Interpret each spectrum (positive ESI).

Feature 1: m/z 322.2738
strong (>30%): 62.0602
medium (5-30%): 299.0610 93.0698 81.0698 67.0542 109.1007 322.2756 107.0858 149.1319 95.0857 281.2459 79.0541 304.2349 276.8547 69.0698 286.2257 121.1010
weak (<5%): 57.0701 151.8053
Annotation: N-acylethanolamine; NAE 18:3; C20H35NO2; [M+H]+. Double-bond position and branching are not determined. RT 7.7 min.
Peak assignments: 57.0701 C4H9+ | 62.0602 C2H8NO+ | 67.0542 C5H7+ | 69.0698 C5H9+ | 79.0541 C6H7+ | 81.0698 C6H9+ | 93.0698 C7H9+ | 95.0857 C7H11+ | 107.0858 C8H11+ | 109.1007 C8H13+ | 121.1010 C9H13+ | 149.1319 C11H17+ (loss of C9H19NO2) | 322.2756 precursor

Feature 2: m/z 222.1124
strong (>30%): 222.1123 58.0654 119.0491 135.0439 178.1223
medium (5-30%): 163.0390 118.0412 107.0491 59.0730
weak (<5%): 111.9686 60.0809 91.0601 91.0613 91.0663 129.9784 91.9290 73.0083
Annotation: Ion formula C12H16NO3+; adduct and structure open. Confidence 1.00. RT 7.7 min.
Peak assignments: 58.0654 C3H8N+ (loss of C9H8O3) | 60.0809 C3H10N+ (loss of C9H6O3) | 107.0491 C7H7O+ (loss of C5H9NO2) | 118.0412 C8H6O+• | 119.0491 C8H7O+ (loss of C4H9NO2) | 135.0439 C8H7O2+ (loss of C4H9NO) | 163.0390 C9H7O3+ (loss of C3H9N) | 178.1223 C11H16NO+ (loss of CO2) | 222.1123 precursor

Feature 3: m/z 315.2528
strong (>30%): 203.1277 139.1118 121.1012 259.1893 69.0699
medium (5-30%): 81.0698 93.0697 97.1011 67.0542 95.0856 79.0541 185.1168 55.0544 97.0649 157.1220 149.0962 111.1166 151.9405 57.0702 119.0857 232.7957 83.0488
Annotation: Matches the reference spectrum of Dibutyl sebacate. Formula C18H34O4, ion [M+H]+, structure CCCCOC(=O)CCCCCCCCC(=O)OCCCC. Regioisomers cannot be ruled out by MS2. Class: Lipids and lipid-like molecules > Fatty Acyls. RT 7.7 min.
Peak assignments: 55.0544 C4H7+ | 57.0702 C4H9+ from *CCCC | 67.0542 C5H7+ | 69.0699 C5H9+ | 79.0541 C6H7+ | 81.0698 C6H9+ | 83.0488 C5H7O+ | 93.0697 C7H9+ | 95.0856 C7H11+ | 97.0649 C6H9O+ | 97.1011 C7H13+ | 111.1166 C8H15+ | 119.0857 C9H11+ (loss of C9H24O4) | 121.1012 C9H13+ (loss of C9H22O4) | 139.1118 C9H15O+ (loss of C9H20O3) | 149.0962 C10H13O+ (loss of C8H22O3) | 157.1220 C9H17O2+ from *CCCCC(=O)OCCCC | 185.1168 C10H17O3+ (loss of C8H18O) | 203.1277 C10H19O4+ (loss of C8H16) | 259.1893 C14H27O4+ from *OC(=O)CCCCCCCCC(=O)OCCCC

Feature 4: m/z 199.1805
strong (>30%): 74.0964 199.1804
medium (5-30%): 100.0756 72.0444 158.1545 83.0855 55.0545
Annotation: Likely formula C11H22N2O ([M+H]+, ion C11H23N2O+). Likely class: Organic carbonic acids and derivatives. Confidence 0.95. RT 7.7 min.
Peak assignments: 55.0545 C4H7+ (loss of C7H16N2O) | 72.0444 C3H6NO+ (loss of C8H17N) | 74.0964 C4H12N+ (loss of C7H11NO) | 83.0855 C6H11+ (loss of C5H12N2O) | 100.0756 C5H10NO+ (loss of C6H13N) | 158.1545 C9H20NO+ (loss of C2H3N) | 199.1804 precursor
Possible structures for C11H22N2O [M+H]+ (probability): 3-cyclohexyl-1,1-diethylurea, CCN(CC)C(=O)NC1CCCCC1 0.20 | something else 0.80

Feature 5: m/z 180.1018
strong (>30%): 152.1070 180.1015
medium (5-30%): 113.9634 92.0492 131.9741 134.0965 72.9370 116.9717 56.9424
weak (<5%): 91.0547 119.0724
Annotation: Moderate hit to fusaric acid, CCCCc1ccc(C(=O)O)nc1; C10H13NO2 as [M+H]+. The formula is firmer than the structure. Belongs to Organoheterocyclic compounds > Pyridines and derivatives. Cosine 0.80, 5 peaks. RT 7.8 min.
Peak assignments: 91.0547 C7H7+ (loss of C3H7NO2) | 92.0492 C6H6N+ (loss of C4H8O2) | 134.0965 C9H12N+ (loss of CH2O2) | 152.1070 C9H14NO+ (loss of CO) | 180.1015 precursor

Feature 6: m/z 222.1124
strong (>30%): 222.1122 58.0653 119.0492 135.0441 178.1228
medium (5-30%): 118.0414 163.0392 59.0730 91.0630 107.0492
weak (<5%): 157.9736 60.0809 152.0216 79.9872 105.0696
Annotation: Ion formula C12H16NO3+; adduct and structure open. Confidence 1.00. RT 7.8 min.
Peak assignments: 58.0653 C3H8N+ (loss of C9H8O3) | 60.0809 C3H10N+ (loss of C9H6O3) | 105.0696 C8H9+ (loss of C4H7NO3) | 107.0492 C7H7O+ (loss of C5H9NO2) | 118.0414 C8H6O+• | 119.0492 C8H7O+ (loss of C4H9NO2) | 135.0441 C8H7O2+ (loss of C4H9NO) | 163.0392 C9H7O3+ (loss of C3H9N) | 178.1228 C11H16NO+ (loss of CO2) | 222.1122 precursor

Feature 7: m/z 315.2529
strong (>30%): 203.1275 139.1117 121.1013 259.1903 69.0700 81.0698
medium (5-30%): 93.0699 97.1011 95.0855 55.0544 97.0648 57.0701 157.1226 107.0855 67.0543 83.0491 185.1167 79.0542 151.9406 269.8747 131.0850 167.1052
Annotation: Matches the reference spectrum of Dibutyl sebacate. Formula C18H34O4, ion [M+H]+, structure CCCCOC(=O)CCCCCCCCC(=O)OCCCC. Belongs to Fatty Acyls. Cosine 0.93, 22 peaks. RT 7.8 min.
Peak assignments: 55.0544 C4H7+ | 57.0701 C4H9+ from *CCCC | 67.0543 C5H7+ | 69.0700 C5H9+ | 79.0542 C6H7+ | 81.0698 C6H9+ | 83.0491 C5H7O+ | 93.0699 C7H9+ | 95.0855 C7H11+ | 97.0648 C6H9O+ | 97.1011 C7H13+ | 107.0855 C8H11+ | 121.1013 C9H13+ (loss of C9H22O4) | 131.0850 C10H11+ (loss of C8H24O4) | 139.1117 C9H15O+ (loss of C9H20O3) | 157.1226 C9H17O2+ from *CCCCC(=O)OCCCC | 185.1167 C10H17O3+ (loss of C8H18O) | 203.1275 C10H19O4+ (loss of C8H16) | 259.1903 C14H27O4+ from *OC(=O)CCCCCCCCC(=O)OCCCC

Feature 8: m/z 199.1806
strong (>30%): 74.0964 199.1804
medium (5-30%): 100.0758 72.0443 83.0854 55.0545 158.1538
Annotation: Likely formula C11H22N2O ([M+H]+, ion C11H23N2O+). Likely class: Organic carbonic acids and derivatives. Confidence 0.96. RT 7.8 min.
Peak assignments: 55.0545 C4H7+ (loss of C7H16N2O) | 72.0443 C3H6NO+ (loss of C8H17N) | 74.0964 C4H12N+ (loss of C7H11NO) | 83.0854 C6H11+ (loss of C5H12N2O) | 100.0758 C5H10NO+ (loss of C6H13N) | 158.1538 C9H20NO+ (loss of C2H3N) | 199.1804 precursor
Possible structures for C11H22N2O [M+H]+ (probability): 3-cyclohexyl-1,1-diethylurea, CCN(CC)C(=O)NC1CCCCC1 0.20 | something else 0.80

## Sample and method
Sample origin: Mus musculus
Acquired on: Q Exactive
Study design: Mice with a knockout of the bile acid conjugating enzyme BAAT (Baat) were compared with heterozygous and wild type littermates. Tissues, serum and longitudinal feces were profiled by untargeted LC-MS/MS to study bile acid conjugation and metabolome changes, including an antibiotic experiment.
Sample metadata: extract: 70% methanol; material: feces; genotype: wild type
Dataset: BAAT knockout mouse metabolome
MassIVE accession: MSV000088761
